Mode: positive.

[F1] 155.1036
85.019:4 85.031:5 91.053:3[C7H7+ (loss of C2H8O2)] 93.068:4 95.049:6[C6H7O+ (loss of C3H8O)] 95.085:55[C7H11+ (loss of C2H4O2)] 96.089:8 99.043:6[C5H7O2+ (loss of C4H8)] 99.081:3[C6H11O+ (loss of C3H4O)] 109.102:21[C8H13+ (loss of CH2O2)] 111.078:3 113.060:3[C6H9O2+ (loss of C3H6)] 119.084:12[C9H11+ (loss of 2 H2O)] 123.038:3 127.109:4 137.096:32[C9H13O+ (loss of H2O)] 138.095:4 155.106:100[C9H15O2+ (precursor)]
Best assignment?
Ion C9H15O2+, likely [M+H]+ of C9H14O2; structure open. Likely class: Lactones. (p = 0.98). tR 3.7 min.
Chance of each structure for C9H14O2 [M+H]+: Octahydrocoumarin, trans-(-)-, O=C1CCC2CCCCC2O1 (33%) | 5-pent-1-enyloxolan-2-one, CCCC=CC1CCC(=O)O1 (18%) | 5-(3-methylbut-1-enyl)oxolan-2-one, CC(C)C=CC1CCC(=O)O1 (5%) | 5-(2,2-dimethylcyclopropyl)oxolan-2-one, CC1(C)CC1C1CCC(=O)O1 (3%) | something else (41%)

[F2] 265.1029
145.064:8[C10H9O+] 155.059:6 157.065:6[C11H9O+] 159.081:7[C11H11O+] 161.063:10 167.106:8[C10H15O2+ (loss of C4H2O3)] 173.059:53[C11H9O2+ (loss of C3H8O3)] 187.074:10[C12H11O2+ (loss of C2H6O3)] 190.061:28 203.070:14[C12H11O3+ (loss of C2H6O2)] 205.086:100[C12H13O3+ (loss of C2H4O2)] 206.090:14 209.116:19[C12H17O3+ (loss of C2O2)] 217.085:16[C13H13O3+ (loss of CH4O2)] 218.089:6 235.096:23[C13H15O4+ (loss of CH2O)] 236.092:8 249.152:7
Which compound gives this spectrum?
Composition C14H17O5+; not identified further. (p = 0.99). tR 3.3 min.

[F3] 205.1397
97.065:11[C6H9O+] 141.090:100[C8H13O2+ (loss of C2H8O2)] 142.094:9 187.133:46[C10H19O3+ (loss of H2O)] 188.134:6 205.143:10[C10H21O4+ (precursor)]
Annotation?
Ion C10H21O4+, likely [M+H]+ of C10H20O4; structure open. (p = 0.98). tR 2.9 min.

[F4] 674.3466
147.075:4 215.139:4 233.128:21[C13H17N2O2+] 244.129:100 245.130:17 261.125:7[C14H17N2O3+] 268.169:5 385.246:4 407.186:3 504.242:32 505.243:10 674.349:65[C32H48N7O9+ (precursor)]
Which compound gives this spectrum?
Ion C32H48N7O9+, likely [M+H]+ of C32H47N7O9; structure open. (p = 0.95). tR 2.5 min.
Chance of each structure for C32H47N7O9 [M+H]+: CC(N)C(=O)NC(C(=O)N1CCCC1C(=O)NC(Cc1ccc(O)cc1)C(=O)N1CCCC1C(=O)NC(CCC(N)=O)C(=O)O)C(C)C (51%) | something else (49%)

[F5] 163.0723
105.033:100[C7H5O+ (loss of C3H6O)] 106.039:8 131.045:6 134.980:7 163.075:88[C10H11O2+ (precursor)]
Best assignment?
Composition C10H11O2+; not identified further. (p = 1.00). tR 4.2 min.
Chance of each structure for C10H10O2 [M+H]+: 3-methoxy-1-phenylprop-2-en-1-one, COC=CC(=O)c1ccccc1 (12%) | Benzoylacetone, CC(=O)CC(=O)c1ccccc1 (5%) | something else (83%)

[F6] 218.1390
109.066:4 123.079:5 145.086:3 165.094:4 173.081:4[C8H13O4+ (loss of C2H7N)] 181.075:3 183.101:100[C10H15O3+ (loss of H2O + NH3)] 201.114:40[C10H17O4+ (loss of NH3)]
Best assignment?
Ion C10H20NO4+, likely [M+NH4]+ of C10H16O4; structure open. (p = 0.95). tR 2.2 min.
Chance of each structure for C10H16O4 [M+NH4]+: 6,9-dioxo-decanoic acid, CC(=O)CCC(=O)CCCCC(=O)O (32%) | 2-[1-(carboxymethyl)cyclohexyl]acetic acid, O=C(O)CC1(CC(=O)O)CCCCC1 (5%) | something else (63%)

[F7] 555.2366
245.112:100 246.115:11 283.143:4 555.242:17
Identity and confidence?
Composition C28H35N4O8+; not identified further. Likely class: Polypeptides. (p = 1.00). tR 2.6 min.

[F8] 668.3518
167.082:8[C8H11N2O2+] 184.108:8[C8H14N3O2+] 195.076:4[C9H11N2O3+] 201.122:10 212.103:48[C9H14N3O3+] 213.106:8 229.154:86[C11H21N2O3+] 230.157:9 264.133:3 292.127:4 309.145:13 326.172:6 343.199:5 423.219:4 440.250:100 441.254:23 442.253:4 668.361:91[C30H50N7O10+ (precursor)]
What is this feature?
Ion C30H50N7O10+, likely [M+H]+ of C30H49N7O10; structure open. Likely class: Peptidomimetics. (p = 0.99). tR 3.1 min.

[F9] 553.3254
200.140:14[C9H18N3O2+] 228.131:4 229.154:24[C11H21N2O3+] 230.157:3 267.154:10[C10H23N2O6+] 307.149:7[C12H23N2O7+] 325.182:4 326.206:100 327.208:18 553.332:22[C26H45N6O7+ (precursor)]
Identity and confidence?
Ion C26H45N6O7+, likely [M+H]+ of C26H44N6O7; structure open. Likely class: Polypeptides. (p = 0.95). tR 3.1 min.
Chance of each structure for C26H44N6O7 [M+H]+: CCC(C)C(NC(=O)C(N)CC(N)=O)C(=O)N1CCCC1C(=O)N1CCCC1C(=O)NC(CC(C)C)C(=O)O (30%) | CCC(C)C(NC(=O)C1CCCN1C(=O)C1CCCN1C(=O)C(NC(=O)C(N)CC(N)=O)C(C)CC)C(=O)O (in silico) (8%) | something else (62%)

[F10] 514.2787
187.068:3 229.154:100[C11H21N2O3+] 230.158:14 257.137:3 267.154:8[C10H23N2O6+] 281.134:5 514.284:12[C23H40N5O8+ (precursor)]
What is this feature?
Composition C23H40N5O8+; not identified further. (p = 0.99). tR 2.9 min.

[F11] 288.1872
86.096:37[C5H12N+] 118.085:14[C5H12NO2+] 129.099:4 171.112:54[C8H15N2O2+] 172.115:6 175.106:32[C7H15N2O3+] 176.109:2 225.156:3 243.137:2 243.170:4[C12H23N2O3+ (loss of CH3NO)] 260.197:2 270.178:4 271.184:2 288.190:100[C13H26N3O4+ (precursor)]
What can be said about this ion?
Ion C13H26N3O4+, likely [M+H]+ of C13H25N3O4; structure open. Likely class: Polypeptides. (p = 0.95). tR 2.4 min.
Chance of each structure for C13H25N3O4 [M+H]+: Leu-Gly-Val, CC(C)CC(N)C(=O)NCC(=O)NC(C(=O)O)C(C)C (28%) | Ile-Gly-Val, CCC(C)C(N)C(=O)NCC(=O)NC(C(=O)O)C(C)C (17%) | something else (55%)

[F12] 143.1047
83.082:10 97.101:48[C7H13+ (loss of CH2O2)] 98.087:4 98.103:4 125.096:100[C8H13O+ (loss of H2O)] 126.102:9 128.059:4 143.106:76[C8H15O2+ (precursor)]
Which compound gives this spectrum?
Ion C8H15O2+, likely [M+H]+ of C8H14O2; structure open. Likely class: Lactones. (p = 0.98). tR 3.5 min.
Chance of each structure for C8H14O2 [M+H]+: CCCC1CCCC(=O)O1 (21%) | gamma-Octanolactone, CCCCC1CCC(=O)O1 (12%) | something else (67%)

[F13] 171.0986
83.085:9[C6H11+ (loss of C3H4O3)] 93.069:3 97.100:65[C7H13+ (loss of C2H2O3)] 98.102:5 107.086:8[C8H11+ (loss of CH2O2 + H2O)] 125.096:100[C8H13O+ (loss of CH2O2)] 126.098:11 135.081:7[C9H11O+ (loss of 2 H2O)] 143.106:8[C8H15O2+ (loss of CO)] 153.091:10[C9H13O2+ (loss of H2O)] 171.102:29[C9H15O3+ (precursor)]
Which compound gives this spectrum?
Tentative composition C9H15O3+. This ion alone may not settle the call. (p = 0.80). tR 3.3 min.

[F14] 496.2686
183.073:8 183.149:31[C10H19N2O+] 184.145:5[C9H18N3O+] 238.118:11[C11H16N3O3+] 251.116:5 265.103:7 266.081:5[C16H12NO3+] 266.112:55 267.116:17 328.226:10 351.202:100[C17H27N4O4+] 352.202:18 379.196:68[C18H27N4O5+] 380.202:11 450.266:12 478.266:18[C23H36N5O6+ (loss of H2O)] 479.268:9 496.275:87[C23H38N5O7+ (precursor)]
Annotation?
Ion C23H38N5O7+, likely [M+H]+ of C23H37N5O7; structure open. Likely class: Polypeptides. (p = 0.94). tR 3.0 min.
Chance of each structure for C23H37N5O7 [M+H]+: CCC(C)C(NC(=O)C1CCCN1C(=O)CNC(=O)C1CCC(=O)N1)C(=O)NC(C(=O)O)C(C)C (in silico) (15%) | CC(C)CC(NC(=O)C1CCCN1C(=O)CNC(=O)C1CCC(=O)N1)C(=O)NC(C(=O)O)C(C)C (in silico) (4%) | something else (81%)

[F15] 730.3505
215.086:2 217.133:16[C13H17N2O+] 218.132:2 226.153:7 243.079:3 244.164:52 245.126:3[C9H17N4O4+] 245.167:7 309.142:4 340.131:9 341.134:2 391.239:3 459.212:2 488.292:9 730.360:100[C35H52N7O8S+ (precursor)]
Identity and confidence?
Ion C35H52N7O8S+, likely [M+H]+ of C35H51N7O8S; structure open. (p = 0.93). tR 3.1 min.
Chance of each structure for C35H51N7O8S [M+H]+: CSCCC(NC(=O)C1CCC(=O)N1)C(=O)N1CCCC1C(=O)NC(Cc1ccccc1)C(=O)N1CCCC1C(=O)NC(CCCCN)C(=O)O (in silico) (23%) | something else (77%)

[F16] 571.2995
213.087:4 215.140:9[C10H19N2O3+] 230.113:100 231.116:12 243.132:10 329.178:10 342.205:4 571.306:42[C25H43N6O9+ (precursor)]
What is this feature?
Ion C25H43N6O9+, likely [M+H]+ of C25H42N6O9; structure open. Likely class: Polypeptides. (p = 0.97). tR 2.4 min.
Chance of each structure for C25H42N6O9 [M+H]+: CCC(C)C(NC(=O)C(N)CCC(=O)O)C(=O)NC(C(=O)N1CCCC1C(=O)NC(CC(N)=O)C(=O)O)C(C)C (49%) | something else (51%)

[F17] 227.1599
99.044:10[C5H7O2+] 107.083:4 109.067:4 109.101:42[C8H13+] 110.106:3 123.082:14[C8H11O+] 127.111:70[C8H15O+] 128.116:10 149.132:10[C11H17+ (loss of C2H6O3)] 151.113:13[C10H15O+ (loss of C3H8O2)] 167.140:10 169.124:5[C10H17O2+ (loss of C3H6O)] 170.122:3 173.131:4 191.145:15[C13H19O+ (loss of 2 H2O)] 209.153:75[C13H21O2+ (loss of H2O)] 210.156:9 227.164:100[C13H23O3+ (precursor)]
Identity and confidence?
Ion C13H23O3+, likely [M+H]+ of C13H22O3; structure open. (p = 0.95). tR 3.1 min.

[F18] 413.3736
95.087:11[C7H11+] 105.068:5 119.088:5 133.096:5 157.084:6 175.141:4 191.183:5 200.153:7 214.175:4 217.149:4 227.179:6[C17H23+] 241.201:11 269.228:6[C20H29+] 347.221:4 395.365:53[C29H47+ (loss of H2O)] 396.378:14 411.240:4 413.377:100[C29H49O+ (precursor)]
What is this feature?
Composition C29H49O+; not identified further. (p = 0.96). tR 7.8 min.
Chance of each structure for C29H48O [M+H]+: C=CCC(C)CCCC(C)C1CCC2C3=C(CCC21C)C1(C)CCC(O)CC1CC3 (20%) | 4,4-dimethyl-8,14-cholestadien-3beta-ol, CC(C)CCCC(C)C1CC=C2C3=C(CCC21C)C1(C)CCC(O)C(C)(C)C1CC3 (8%) | CC(C)CCCC(C)C1CCC2C3=CC=C4CCC(O)CCC4(C)C(CCC21C)C3 (5%) | something else (67%)

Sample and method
Organism or sample type: Mus musculus
MS platform: maXis
Preparation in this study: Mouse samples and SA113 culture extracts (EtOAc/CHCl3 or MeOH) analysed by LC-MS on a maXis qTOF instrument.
Group: G1
Dataset: Staphylococcus aureus SA113 - Mice atopic dermatitis experiments
Accession: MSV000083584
